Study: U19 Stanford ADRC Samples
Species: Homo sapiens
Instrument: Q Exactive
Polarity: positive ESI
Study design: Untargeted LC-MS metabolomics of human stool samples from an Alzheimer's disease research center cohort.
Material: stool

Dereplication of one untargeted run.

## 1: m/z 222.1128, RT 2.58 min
58.0657[0.58] (C3H8N+) / 60.0813[0.05] (C3H10N+)
69.0339[0.05] (C4H5O+) / 79.0544[0.05] (C6H7+)
91.0543[0.20] (C7H7+) / 93.0700[0.15] (C7H9+)
95.0493[0.09] (C6H7O+) / 99.0442[0.37] (C5H7O2+)
107.0857[0.05] (C8H11+) / 109.0650[0.09] (C7H9O+)
113.9639[0.16] / 119.0495[0.54] (C8H7O+)
119.0859[0.06] (C9H11+) / 121.0651[0.15] (C8H9O+)
123.0807[0.16] (C8H11O+ (loss of C4H5NO2)) / 131.0859[0.05] (C10H11+ (loss of C2H5NO3))
135.0445[0.12] (C8H7O2+ (loss of C4H9NO)) / 135.0809[0.09] (C9H11O+ (loss of C3H5NO2))
137.0965[0.06] (C9H13O+ (loss of C3H3NO2)) / 141.9590[0.16]
145.1014[0.08] (C11H13+ (loss of CH3NO3)) / 147.0808[0.06] (C10H11O+ (loss of C2H5NO2))
155.9748[0.05] / 159.1171[0.07]
159.9697[0.11] / 163.0391[0.14] (C9H7O3+ (loss of C3H9N))
163.0753[0.05] (C10H11O2+ (loss of C2H5NO)) / 163.1118[0.09] (C11H15O+ (loss of CHNO2))
165.0550[0.20] (C9H9O3+ (loss of C3H7N)) / 165.0913[0.09] (C10H13O2+ (loss of C2H3NO))
178.1231[0.48] (C11H16NO+ (loss of CO2)) / 179.1263[0.06]
187.1121[0.06] / 200.9727[0.06]
205.1226[0.14] / 222.1127[1.00] (C12H16NO3+ (precursor))
-> Composition C12H16NO3+; not identified further.

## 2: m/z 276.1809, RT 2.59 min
69.0702[0.18] (C5H9+) / 84.0445[0.13]
93.0699[0.13] (C7H9+) / 95.0492[0.39] (C6H7O+)
95.0857[0.19] (C7H11+) / 97.0649[0.27] (C6H9O+)
99.0442[0.61] (C5H7O2+) / 102.0915[0.16]
107.0857[0.17] (C8H11+) / 109.0649[0.19] (C7H9O+)
111.0805[0.24] (C7H11O+) / 115.0758[0.21] (C6H11O2+)
119.0858[0.13] (C9H11+) / 120.0811[0.40]
123.0807[0.19] (C8H11O+) / 125.0599[0.13] (C7H9O2+)
128.0532[0.26] / 135.0445[0.20] (C8H7O2+)
139.0758[0.21] (C8H11O2+) / 141.0550[1.00] (C7H9O3+)
141.0916[0.19] (C8H13O2+) / 142.0783[0.19] (C11H10+•)
159.1171[0.13] (C12H15+) / 165.0915[0.14] (C10H13O2+)
166.0865[0.23] / 174.0586[0.46]
175.0620[0.15] / 181.0862[0.18] (C10H13O3+ (loss of C3H13NO2))
199.0968[0.20] (C10H15O4+ (loss of C3H11NO)) / 205.1226[0.37] (C13H17O2+ (loss of H9NO3))
213.1489[0.16] (C12H21O3+ (loss of CH5NO2)) / 223.1330[0.71] (C13H19O3+ (loss of 2 H2O + NH3))
231.1132[0.13] / 241.1073[0.19]
241.1436[0.68] (C13H21O4+ (loss of H2O + NH3)) / 242.1466[0.16]
-> Composition C13H26NO5+; not identified further.

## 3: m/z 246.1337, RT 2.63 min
71.0495[0.03] / 81.0702[0.04]
86.0966[0.03] / 95.0855[0.05] (C7H11+)
99.0442[0.08] (C5H7O2+) / 109.0650[0.04]
109.1013[0.04] / 119.0858[0.03]
121.1015[0.04] / 123.0807[0.11] (C8H11O+)
124.0873[0.03] / 125.0964[0.04] (C8H13O+)
133.1016[0.05] (C10H13+) / 135.0808[0.03]
141.0914[0.06] (C8H13O2+) / 147.1170[0.03]
151.1120[0.07] (C10H15O+ (loss of CH5NO4)) / 153.0914[0.05] (C9H13O2+ (loss of C2H7NO3))
165.0913[0.08] (C10H13O2+ (loss of CH7NO3)) / 169.0862[1.00] (C9H13O3+ (loss of C2H7NO2))
170.0894[0.09] / 182.1180[0.04] (C10H16NO2+ (loss of CH2O2 + H2O))
183.1020[0.50] (C10H15O3+ (loss of CH5NO2)) / 184.1052[0.04]
189.0914[0.13] / 193.0864[0.07] (C11H13O3+ (loss of 2 H2O + NH3))
193.1226[0.07] / 197.0712[0.04]
209.1539[0.04] / 211.0968[0.20] (C11H15O4+ (loss of H2O + NH3))
211.1332[0.09] / 229.1072[0.56] (C11H17O5+ (loss of NH3))
230.1106[0.08] / 246.1341[0.04] (C11H20NO5+ (precursor))
-> C11H20NO5+; most likely C11H16O5 as [M+NH4]+. No structure assigned.

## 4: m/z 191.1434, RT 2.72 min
55.0548[0.08] (C4H7+) / 58.0656[0.09]
59.0496[0.09] (C3H7O+) / 67.0546[0.24] (C5H7+)
69.0702[0.11] (C5H9+) / 83.0857[0.13] (C6H11+)
91.0543[0.11] (C7H7+) / 93.0700[0.13] (C7H9+ (loss of C6H10O))
95.0491[0.09] (C6H7O+ (loss of C7H12)) / 95.0856[0.43] (C7H11+ (loss of C6H8O))
105.0700[0.27] (C8H9+ (loss of C5H10O)) / 105.9632[0.38]
107.0857[0.20] (C8H11+ (loss of C5H8O)) / 107.9600[0.26]
110.0089[0.14] / 119.0859[0.22] (C9H11+ (loss of C4H8O))
121.0650[0.10] (C8H9O+ (loss of C5H10)) / 121.1016[0.10] (C9H13+ (loss of C4H6O))
128.0195[0.49] / 131.0859[0.34] (C10H11+ (loss of C3H8O))
133.0651[0.30] (C9H9O+ (loss of C4H10)) / 133.1015[1.00] (C10H13+ (loss of C3H6O))
134.1049[0.09] / 135.0807[0.19] (C9H11O+ (loss of C4H8))
145.1013[0.24] (C11H13+ (loss of C2H6O)) / 146.0604[0.11]
147.1172[0.15] (C11H15+ (loss of C2H4O)) / 149.0962[0.13] (C10H13O+ (loss of C3H6))
149.1329[0.11] (C11H17+ (loss of C2H2O)) / 149.9529[0.13]
161.0601[0.08] / 163.1119[0.08] (C11H15O+ (loss of C2H4))
164.1073[0.65] / 173.1330[0.28] (C13H17+ (loss of H2O))
174.0919[0.21] / 191.1432[0.32] (C13H19O+ (precursor))
-> Composition C13H19O+; not identified further.

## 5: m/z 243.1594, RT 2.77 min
59.0496[1.00] (C3H7O+) / 71.0495[0.14] (C4H7O+)
81.0336[0.06] (C5H5O+) / 81.0701[0.10] (C6H9+)
85.0650[0.08] (C5H9O+) / 93.0701[0.06] (C7H9+)
95.0493[0.14] (C6H7O+) / 95.0856[0.07] (C7H11+)
99.0442[0.26] (C5H7O2+) / 101.0599[0.09] (C5H9O2+)
107.0857[0.18] (C8H11+) / 109.0650[0.07] (C7H9O+)
109.1013[0.06] (C8H13+) / 111.0807[0.06] (C7H11O+)
119.0857[0.06] (C9H11+) / 121.1015[0.12] (C9H13+)
123.0808[0.15] (C8H11O+) / 125.0964[0.16] (C8H13O+)
127.0758[0.09] (C7H11O2+) / 133.1016[0.10] (C10H13+)
137.0964[0.07] (C9H13O+) / 143.1070[0.09] (C8H15O2+)
149.0964[0.19] (C10H13O+ (loss of C3H10O3)) / 161.0962[0.08] (C11H13O+ (loss of C2H10O3))
163.1119[0.08] (C11H15O+ (loss of C2H8O3)) / 165.0913[0.07] (C10H13O2+ (loss of C3H10O2))
167.1069[0.21] (C10H15O2+ (loss of C3H8O2)) / 179.1070[0.07] (C11H15O2+ (loss of C2H8O2))
183.1021[0.11] (C10H15O3+ (loss of C3H8O)) / 189.1277[0.06] (C13H17O+ (loss of 3 H2O))
191.1067[0.05] (C12H15O2+ (loss of CH8O2)) / 207.1018[0.07]
207.1384[0.13] (C13H19O2+ (loss of 2 H2O)) / 209.1177[0.10] (C12H17O3+ (loss of CH6O))
225.1123[0.07] / 227.1278[0.09] (C12H19O4+ (loss of CH4))
-> Composition C13H23O4+; not identified further.

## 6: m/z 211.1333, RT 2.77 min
71.0495[0.28] (C4H7O+) / 81.0701[0.22] (C6H9+)
85.0650[0.15] (C5H9O+) / 93.0700[0.24] (C7H9+)
95.0493[0.12] (C6H7O+) / 95.0857[0.65] (C7H11+)
97.0650[0.21] (C6H9O+) / 99.0442[0.35] (C5H7O2+)
105.0337[0.19] / 105.0701[0.13] (C8H9+)
107.0857[0.24] (C8H11+) / 109.0650[0.17] (C7H9O+)
109.1016[0.12] (C8H13+) / 111.0807[0.12] (C7H11O+)
113.0599[0.17] (C6H9O2+ (loss of C6H10O)) / 121.0651[0.19] (C8H9O+ (loss of C4H10O2))
121.1016[0.14] (C9H13+ (loss of C3H6O3)) / 123.0807[0.20] (C8H11O+ (loss of C4H8O2))
124.0761[0.17] / 125.0600[1.00] (C7H9O2+ (loss of C5H10O))
125.0964[0.17] (C8H13O+ (loss of C4H6O2)) / 133.1015[0.25] (C10H13+ (loss of C2H6O3))
135.0808[0.17] (C9H11O+ (loss of C3H8O2)) / 141.0914[0.11]
147.1173[0.28] (C11H15+ (loss of CH2O2 + H2O)) / 149.0599[0.31]
149.0964[0.14] (C10H13O+ (loss of C2H6O2)) / 151.1120[0.28] (C10H15O+ (loss of C2H4O2))
153.0914[0.24] (C9H13O2+ (loss of C3H6O)) / 165.1277[0.37] (C11H17O+ (loss of CH2O2))
169.0862[0.15] (C9H13O3+ (loss of C3H6)) / 175.1121[0.28] (C12H15O+ (loss of 2 H2O))
183.1385[0.12] / 193.0867[0.21]
193.1229[0.67] (C12H17O2+ (loss of H2O)) / 211.1335[0.27] (C12H19O3+ (precursor))
-> Level 3: related to the [M+H-H2O]+ ion of 2-(6-hydroxy-6-methyloctyl)-2H-furan-5-one, CCC(C)(O)CCCCCC1C=CC(=O)O1, with +O -CH2 (+1.9793 Da). 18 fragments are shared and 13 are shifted. That gives C12H19O3+. The formula is firmer than the structure.

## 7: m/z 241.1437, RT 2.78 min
55.0548[0.04] (C4H7+) / 59.0497[1.00] (C3H7O+)
69.0339[0.03] / 71.0495[0.20] (C4H7O+)
81.0701[0.04] (C6H9+) / 83.0494[0.05] (C5H7O+)
85.0650[0.09] (C5H9O+) / 93.0701[0.04] (C7H9+)
95.0493[0.06] (C6H7O+) / 95.0856[0.06] (C7H11+)
97.0649[0.04] / 97.1014[0.07] (C7H13+)
99.0442[0.44] (C5H7O2+) / 101.0600[0.04] (C5H9O2+)
105.0703[0.04] / 107.0857[0.30] (C8H11+)
109.0650[0.07] (C7H9O+) / 119.0858[0.05] (C9H11+)
121.1015[0.06] (C9H13+) / 123.0806[0.10] (C8H11O+)
125.0964[0.31] (C8H13O+) / 137.0966[0.06] (C9H13O+)
143.1070[0.16] (C8H15O2+ (loss of C5H6O2)) / 147.0806[0.05] (C10H11O+ (loss of C3H10O3))
149.0963[0.05] (C10H13O+ (loss of C3H8O3)) / 161.0964[0.06] (C11H13O+ (loss of C2H8O3))
163.1118[0.05] (C11H15O+ (loss of C2H6O3)) / 165.0913[0.09] (C10H13O2+ (loss of C3H8O2))
179.1068[0.06] (C11H15O2+ (loss of C2H6O2)) / 183.1020[0.08] (C10H15O3+ (loss of C3H6O))
189.0918[0.03] / 205.1228[0.04]
207.1020[0.14] (C12H15O3+ (loss of CH6O)) / 207.1385[0.04]
223.1332[0.08] (C13H19O3+ (loss of H2O)) / 225.1128[0.05] (C12H17O4+ (loss of CH4))
-> Composition C13H21O4+; not identified further.

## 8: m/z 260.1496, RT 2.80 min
95.0492[0.03] / 97.0649[0.03]
99.0441[0.08] (C5H7O2+) / 101.0599[0.09] (C5H9O2+)
107.0857[0.04] / 109.1014[0.05] (C8H13+)
119.0858[0.04] / 123.0807[0.05] (C8H11O+)
125.0964[0.05] (C8H13O+) / 127.1120[0.03]
129.0549[0.08] (C6H9O3+) / 133.1015[0.03]
137.0965[0.04] (C9H13O+) / 143.1070[0.11] (C8H15O2+)
147.0807[0.07] (C10H11O+) / 151.1120[0.06] (C10H15O+)
161.0963[0.16] (C11H13O+ (loss of CH9NO4)) / 165.0912[0.07] (C10H13O2+ (loss of C2H9NO3))
167.1070[0.04] / 179.1070[0.34] (C11H15O2+ (loss of CH7NO3))
180.1102[0.04] / 183.1020[0.36] (C10H15O3+ (loss of C2H7NO2))
184.1052[0.04] / 189.0914[0.11] (C12H13O2+ (loss of H9NO3))
207.1020[1.00] (C12H15O3+ (loss of 2 H2O + NH3)) / 207.1384[0.05]
208.1053[0.13] / 225.1124[0.30] (C12H17O4+ (loss of H2O + NH3))
225.1486[0.05] / 226.1158[0.04]
227.1643[0.04] / 243.1230[0.65] (C12H19O5+ (loss of NH3))
244.1264[0.09]
-> C12H22NO5+; most likely C12H18O5 as [M+NH4]+. No structure assigned.

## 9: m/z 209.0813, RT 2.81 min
71.0495[0.31] (C4H7O+) / 84.9599[0.18]
91.0543[0.20] (C7H7+) / 93.0337[0.29] (C6H5O+)
93.0701[0.34] (C7H9+) / 95.0492[0.14] (C6H7O+)
95.0856[0.31] (C7H11+) / 99.0442[0.28] (C5H7O2+)
99.0806[0.26] / 105.0701[0.15] (C8H9+)
106.0415[0.48] (C7H6O+•) / 107.0857[0.19] (C8H11+)
109.1014[0.17] (C8H13+ (loss of C3O4)) / 114.0916[0.24]
121.0651[0.74] (C8H9O+ (loss of C3H4O3)) / 121.1015[0.16] (C9H13+ (loss of C2O4))
122.0967[0.29] / 123.0807[0.76] (C8H11O+ (loss of C3H2O3))
124.0761[0.75] / 125.0601[0.40] (C7H9O2+ (loss of C4H4O2))
131.0860[0.14] (C10H11+ (loss of CH2O4)) / 133.1016[0.28]
135.0808[0.15] (C9H11O+ (loss of C2H2O3)) / 139.1233[0.21]
149.0600[1.00] (C9H9O2+ (loss of C2H4O2)) / 149.0966[0.19]
151.1120[0.73] / 153.0913[0.31] (C9H13O2+ (loss of C2O2))
164.1074[0.25] / 173.1328[0.13]
177.0550[0.43] (C10H9O3+ (loss of CH4O)) / 181.0865[0.18] (C10H13O3+ (loss of CO))
181.1339[0.55] / 192.1024[0.30]
193.1228[0.16] / 209.0812[0.19] (C11H13O4+ (precursor))
-> Composition C11H13O4+; not identified further.
Candidates, with the chance of each: Genipin, COC(=O)C1=COC(O)C2C(CO)=CCC12 as [M+H-H2O]+: 30%; COC(=O)C1=COC2OCC3=CCC1C32 as [M+H]+: 11%; something else: 59%

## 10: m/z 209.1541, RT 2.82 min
69.0339[0.13] (C4H5O+) / 71.0495[0.31] (C4H7O+)
81.0701[0.10] (C6H9+) / 85.0650[0.11] (C5H9O+)
93.0700[0.17] (C7H9+) / 95.0856[0.16] (C7H11+)
99.0442[0.28] (C5H7O2+) / 99.0805[0.19] (C6H11O+)
105.0700[0.10] (C8H9+) / 106.0415[0.06]
107.0857[0.17] (C8H11+) / 109.0650[0.10] (C7H9O+)
109.1014[0.39] (C8H13+) / 111.0807[0.07] (C7H11O+ (loss of C6H10O))
119.0858[0.12] (C9H11+ (loss of C4H10O2)) / 121.0650[0.10] (C8H9O+ (loss of C5H12O))
121.1014[0.18] (C9H13+ (loss of C4H8O2)) / 123.0807[0.81] (C8H11O+ (loss of C5H10O))
124.0760[0.20] / 124.0838[0.07]
127.1120[0.09] (C8H15O+ (loss of C5H6O)) / 131.0858[0.11] (C10H11+ (loss of C3H10O2))
133.1015[0.30] (C10H13+ (loss of C3H8O2)) / 135.0807[0.11] (C9H11O+ (loss of C4H10O))
149.0600[0.15] / 149.0964[0.06] (C10H13O+ (loss of C3H8O))
149.1328[0.20] (C11H17+ (loss of C2H4O2)) / 151.1120[1.00] (C10H15O+ (loss of C3H6O))
152.1153[0.12] / 153.0912[0.09] (C9H13O2+ (loss of C4H8))
164.1072[0.06] / 167.1432[0.11] (C11H19O+ (loss of C2H2O))
173.1328[0.14] (C13H17+ (loss of 2 H2O)) / 191.1434[0.22] (C13H19O+ (loss of H2O))
192.1024[0.06] / 209.1540[0.40] (C13H21O2+ (precursor))
-> Composition C13H21O2+; not identified further.

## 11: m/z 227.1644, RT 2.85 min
67.0546[0.04] (C5H7+) / 69.0338[0.03] (C4H5O+)
69.0702[0.04] (C5H9+) / 71.0495[0.13] (C4H7O+)
81.0701[0.04] (C6H9+) / 85.0649[0.05] (C5H9O+)
93.0700[0.07] (C7H9+) / 95.0856[0.06] (C7H11+)
99.0441[0.08] (C5H7O2+) / 99.0805[0.11]
105.0700[0.03] (C8H9+) / 107.0857[0.09] (C8H11+)
109.0650[0.03] (C7H9O+) / 109.1014[1.00] (C8H13+)
110.1047[0.09] / 119.0857[0.04]
121.1014[0.08] / 123.0807[0.24] (C8H11O+)
123.1170[0.04] (C9H15+) / 125.0964[0.06] (C8H13O+)
127.0756[0.05] (C7H11O2+) / 127.1120[0.33] (C8H15O+)
128.1152[0.03] / 133.1015[0.10] (C10H13+ (loss of C3H10O3))
135.0807[0.03] / 137.0965[0.03] (C9H13O+ (loss of C4H10O2))
149.1327[0.12] / 151.1120[0.29] (C10H15O+ (loss of C3H8O2))
152.1152[0.03] / 167.1432[0.07] (C11H19O+ (loss of C2H4O2))
169.1225[0.06] (C10H17O2+ (loss of C3H6O)) / 173.1328[0.08]
191.1434[0.10] (C13H19O+ (loss of 2 H2O)) / 209.1539[0.18] (C13H21O2+ (loss of H2O))
-> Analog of 6-[(2Z)-pent-2-en-1-yl]oxan-2-one (CCC=CCC1CCCC(=O)O1); mass difference +58.0419, +C3H6O. 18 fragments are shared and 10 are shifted. So [M+H]+ of C13H22O3. The scaffold is a hypothesis.

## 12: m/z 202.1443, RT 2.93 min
67.0546[0.05] (C5H7+) / 71.0859[0.11] (C5H11+)
81.0700[0.06] (C6H9+) / 86.0602[1.00] (C4H8NO+)
87.0442[0.07] (C4H7O2+) / 87.0635[0.04]
91.0542[0.09] (C7H7+) / 93.0700[0.08] (C7H9+)
95.0857[0.16] (C7H11+) / 97.0650[0.04] (C6H9O+)
99.0806[0.07] (C6H11O+) / 101.0235[0.10] (C4H5O3+)
104.0708[0.16] (C4H10NO2+ (loss of C6H10O)) / 105.0700[0.04]
107.0858[0.08] (C8H11+ (loss of C2H9NO3)) / 109.0649[0.05] (C7H9O+ (loss of C3H11NO2))
109.1014[0.08] (C8H13+ (loss of C2H7NO3)) / 119.0858[0.48] (C9H11+ (loss of CH9NO3))
120.0892[0.16] / 121.1014[0.13] (C9H13+ (loss of CH7NO3))
123.0806[0.07] (C8H11O+ (loss of C2H9NO2)) / 123.1171[0.04] (C9H15+ (loss of CH5NO3))
125.0963[0.05] (C8H13O+ (loss of C2H7NO2)) / 137.0965[0.47] (C9H13O+ (loss of CH7NO2))
138.0999[0.13] / 139.1123[0.08] (C9H15O+ (loss of CH5NO2))
147.0807[0.06] / 149.0964[0.09] (C10H13O+ (loss of 2 H2O + NH3))
155.1067[0.05] (C9H15O2+ (loss of CH5NO)) / 165.0915[0.06]
166.0948[0.03] / 167.1069[0.20] (C10H15O2+ (loss of H2O + NH3))
169.0864[0.04] / 184.1337[0.21] (C10H18NO2+ (loss of H2O))
185.1176[0.05] (C10H17O3+ (loss of NH3)) / 202.1441[0.03] (C10H20NO3+ (precursor))
-> C10H20NO3+; most likely C10H19NO3 as [M+H]+. No structure assigned.

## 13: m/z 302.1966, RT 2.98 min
93.0700[0.05] (C7H9+) / 99.0442[0.14] (C5H7O2+)
101.0599[0.08] (C5H9O2+) / 107.0857[0.09] (C8H11+)
109.0651[0.06] (C7H9O+) / 111.0807[0.06] (C7H11O+)
121.1015[0.08] (C9H13+) / 123.0807[0.11] (C8H11O+)
124.0761[0.10] / 125.0964[0.05] (C8H13O+)
127.0756[0.06] (C7H11O2+) / 132.0295[0.08]
139.1120[0.06] (C9H15O+) / 141.0913[0.07] (C8H13O2+)
149.0964[0.12] (C10H13O+) / 163.1119[0.05] (C11H15O+)
167.1069[0.31] (C10H15O2+) / 180.1022[0.41]
185.1177[0.09] (C10H17O3+) / 189.1278[0.08] (C13H17O+)
191.1070[0.10] (C12H15O2+) / 197.1178[0.04] (C11H17O3+)
207.1384[0.07] (C13H19O2+ (loss of C2H9NO3)) / 209.1177[0.87] (C12H17O3+ (loss of C3H11NO2))
210.1210[0.11] / 231.1382[0.08] (C15H19O2+ (loss of H9NO3))
243.1129[0.06] / 249.1488[0.31] (C15H21O3+ (loss of 2 H2O + NH3))
251.1644[0.11] / 257.1285[0.07]
258.1128[0.12] / 267.1231[0.06]
267.1594[1.00] (C15H23O4+ (loss of H2O + NH3)) / 268.1628[0.19]
285.1232[0.25] / 285.1699[0.08] (C15H25O5+ (loss of NH3))
-> C15H28NO5+; most likely C15H24O5 as [M+NH4]+. No structure assigned.

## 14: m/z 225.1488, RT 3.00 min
71.0495[0.15] (C4H7O+) / 79.0545[0.03]
81.0701[0.04] / 93.0700[0.08] (C7H9+)
95.0856[0.05] (C7H11+) / 97.0649[0.04] (C6H9O+)
99.0442[0.25] (C5H7O2+) / 99.0806[0.05] (C6H11O+)
107.0857[0.06] (C8H11+) / 109.0650[0.05] (C7H9O+)
109.1014[0.09] (C8H13+) / 119.0859[0.05] (C9H11+)
121.0652[0.06] (C8H9O+) / 121.1015[0.05] (C9H13+)
123.0807[0.07] (C8H11O+) / 125.0964[0.07] (C8H13O+)
127.0756[0.06] (C7H11O2+ (loss of C6H10O)) / 135.0807[0.04] (C9H11O+ (loss of C4H10O2))
137.0965[0.26] (C9H13O+ (loss of C4H8O2)) / 138.0998[0.03]
147.1171[0.06] (C11H15+ (loss of C2H6O3)) / 149.0964[0.19] (C10H13O+ (loss of C3H8O2))
165.0547[0.04] / 165.1277[0.09] (C11H17O+ (loss of C2H4O2))
167.1069[0.06] (C10H15O2+ (loss of C3H6O)) / 189.1278[0.14] (C13H17O+ (loss of 2 H2O))
207.1384[1.00] (C13H19O2+ (loss of H2O)) / 208.1418[0.14]
225.1487[0.08] (C13H21O3+ (precursor))
-> Composition C13H21O3+; not identified further.

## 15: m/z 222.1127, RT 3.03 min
57.0340[0.04] (C3H5O+) / 58.0656[0.38] (C3H8N+)
59.0734[0.04] / 71.0495[0.04]
79.0544[0.06] (C6H7+) / 89.0599[0.12]
91.0543[0.17] (C7H7+) / 93.0700[0.15] (C7H9+)
95.0492[0.07] (C6H7O+) / 97.0650[0.04] (C6H9O+)
99.0442[0.09] (C5H7O2+) / 99.0805[0.15] (C6H11O+)
109.0649[0.07] (C7H9O+) / 113.9640[0.17]
119.0494[0.36] (C8H7O+) / 120.0811[1.00] (C8H10N+)
121.0652[0.11] (C8H9O+) / 121.0843[0.08]
123.0807[0.48] (C8H11O+ (loss of C4H5NO2)) / 127.0755[0.04]
135.0444[0.09] (C8H7O2+ (loss of C4H9NO)) / 137.0601[0.04] (C8H9O2+ (loss of C4H7NO))
137.0964[0.07] (C9H13O+ (loss of C3H3NO2)) / 141.9589[0.18]
145.1014[0.04] (C11H13+ (loss of CH3NO3)) / 159.9692[0.08]
163.0389[0.09] (C9H7O3+ (loss of C3H9N)) / 163.1120[0.08] (C11H15O+ (loss of CHNO2))
165.0550[0.14] (C9H9O3+ (loss of C3H7N)) / 165.0912[0.31] (C10H13O2+ (loss of C2H3NO))
166.0865[0.40] (C9H12NO2+ (loss of C3H4O)) / 176.1073[0.09] (C11H14NO+ (loss of CH2O2))
178.1230[0.41] (C11H16NO+ (loss of CO2)) / 200.9727[0.05]
205.1224[0.08] / 222.1127[0.74] (C12H16NO3+ (precursor))
-> Composition C12H16NO3+; not identified further.

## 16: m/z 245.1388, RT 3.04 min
55.0547[0.18] (C4H7+) / 81.0701[0.55] (C6H9+)
83.0857[0.22] (C6H11+) / 86.0965[0.20]
95.0856[0.22] (C7H11+) / 97.1013[0.51] (C7H13+)
101.0599[0.40] (C5H9O2+) / 107.0856[0.41] (C8H11+)
109.0650[0.92] (C7H9O+) / 119.0858[0.17] (C9H11+)
121.1012[0.22] (C9H13+) / 123.0806[0.36] (C8H11O+)
123.1171[0.32] (C9H15+) / 125.0964[0.61] (C8H13O+)
129.0547[0.25] (C6H9O3+) / 135.0807[0.44] (C9H11O+)
147.1171[0.18] (C11H15+ (loss of CH6O5)) / 163.1118[0.24] (C11H15O+ (loss of CH6O4))
165.0910[0.21] (C10H13O2+ (loss of C2H8O3)) / 165.1276[0.27] (C11H17O+ (loss of CH4O4))
167.1069[0.90] (C10H15O2+ (loss of C2H6O3)) / 168.1102[0.19]
169.0861[1.00] (C9H13O3+ (loss of C3H8O2)) / 171.1017[0.22] (C9H15O3+ (loss of C3H6O2))
181.1225[0.18] (C11H17O2+ (loss of CH2O2 + H2O)) / 183.1020[0.58] (C10H15O3+ (loss of C2H6O2))
183.1382[0.21] (C11H19O2+ (loss of CH2O3)) / 189.1124[0.53] (C9H17O4+ (loss of C3H4O))
191.1071[0.36] (C12H15O2+ (loss of 3 H2O)) / 193.1228[0.79]
198.1857[0.79] / 209.1176[0.31] (C12H17O3+ (loss of 2 H2O))
211.1331[0.51] / 227.1279[0.75] (C12H19O4+ (loss of H2O))
229.1436[0.18] / 245.1385[0.51] (C12H21O5+ (precursor))
-> Precursor ion composition C12H21O5+; no structure assigned.

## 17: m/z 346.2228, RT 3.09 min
59.0497[0.18] (C3H7O+) / 70.0654[0.21]
71.0495[0.29] (C4H7O+) / 81.0701[0.21] (C6H9+)
83.0494[0.19] (C5H7O+) / 95.0856[0.22] (C7H11+)
97.0651[0.18] (C6H9O+) / 99.0442[0.48] (C5H7O2+)
107.0857[0.60] (C8H11+) / 121.1014[0.26] (C9H13+)
123.0807[0.38] (C8H11O+) / 125.0599[0.28] (C7H9O2+)
125.0964[0.57] (C8H13O+) / 127.0755[0.23] (C7H11O2+)
129.0549[0.18] (C6H9O3+) / 137.0965[0.20] (C9H13O+)
143.1070[0.64] (C8H15O2+) / 149.0966[0.19] (C10H13O+)
151.0756[0.18] (C9H11O2+) / 153.0912[0.36] (C9H13O2+)
154.0865[0.24] (C8H12NO2+) / 163.1119[0.18] (C11H15O+)
165.0914[0.20] (C10H13O2+) / 167.1070[0.28] (C10H15O2+)
167.1432[0.19] (C11H19O+) / 169.0864[0.18] (C9H13O3+)
183.1021[0.38] (C10H15O3+) / 195.1022[0.20]
209.1177[0.45] / 275.1646[0.34] (C17H23O3+ (loss of H9NO3))
281.1750[0.19] (C16H25O4+ (loss of CH7NO2)) / 283.1546[0.21] (C15H23O5+ (loss of C2H9NO))
293.1751[1.00] (C17H25O4+ (loss of 2 H2O + NH3)) / 311.1498[0.22]
311.1853[0.70] (C17H27O5+ (loss of H2O + NH3)) / 329.1960[0.35] (C17H29O6+ (loss of NH3))
-> Composition C17H32NO6+; not identified further.

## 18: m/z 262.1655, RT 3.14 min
93.0700[0.04] / 111.1170[0.04] (C8H15+)
121.1014[0.22] (C9H13+) / 135.1171[0.07] (C10H15+)
139.1121[0.15] (C9H15O+) / 144.0811[0.04]
145.1015[0.04] / 163.1118[0.15] (C11H15O+ (loss of CH9NO4))
181.1226[0.06] (C11H17O2+ (loss of CH7NO3)) / 227.1280[0.24] (C12H19O4+ (loss of H2O + NH3))
228.1312[0.03] / 245.1386[1.00] (C12H21O5+ (loss of NH3))
246.1418[0.13]
-> Composition C12H24NO5+; not identified further.
